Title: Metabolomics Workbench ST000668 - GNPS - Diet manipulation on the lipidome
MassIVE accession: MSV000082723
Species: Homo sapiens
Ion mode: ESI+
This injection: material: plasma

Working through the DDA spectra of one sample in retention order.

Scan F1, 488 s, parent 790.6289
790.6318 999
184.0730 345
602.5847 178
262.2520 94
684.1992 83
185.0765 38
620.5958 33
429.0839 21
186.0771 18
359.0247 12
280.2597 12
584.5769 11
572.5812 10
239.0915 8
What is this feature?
Level 3: PC 36:0 | C44H88NO8P | [M+H]+.
Fragment ions: 184.0730 = C5H15NO4P+ | 262.2520 = C18H32N+ | 602.5847 = C40H76NO2+ | 620.5958 = C40H78NO3+ | 790.6318 = C44H89NO8P+ precursor

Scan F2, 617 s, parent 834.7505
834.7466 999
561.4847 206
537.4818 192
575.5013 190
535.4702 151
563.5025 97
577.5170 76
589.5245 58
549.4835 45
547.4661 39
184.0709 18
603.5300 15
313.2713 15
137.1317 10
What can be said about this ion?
Formula only (level 4): ion C52H100NO6+; adduct uncertain.
Fragment ions: 137.1317 = C10H17+ | 313.2713 = C19H37O3+ | 535.4702 = C34H63O4+ | 561.4847 = C36H65O4+ | 563.5025 = C36H67O4+ | 575.5013 = C37H67O4+ | 577.5170 = C37H69O4+ | 603.5300 = C39H71O4+ | 834.7466 = C52H100NO6+ precursor

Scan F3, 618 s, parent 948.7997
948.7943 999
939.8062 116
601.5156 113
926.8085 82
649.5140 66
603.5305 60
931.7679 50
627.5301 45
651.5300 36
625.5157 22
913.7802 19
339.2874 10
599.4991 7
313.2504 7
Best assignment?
triacylglycerol; TG 58:8; C61H102O6; [M+NH4]+.
Fragment ions: 313.2504 = C22H33O+ | 339.2874 = C21H39O3+ | 599.4991 = C39H67O4+ | 601.5156 = C39H69O4+ | 603.5305 = C39H71O4+ | 625.5157 = C41H69O4+ | 627.5301 = C41H71O4+ | 649.5140 = C43H69O4+ | 651.5300 = C43H71O4+ | 931.7679 = C61H103O6+ | 948.7943 = C61H106NO6+ precursor
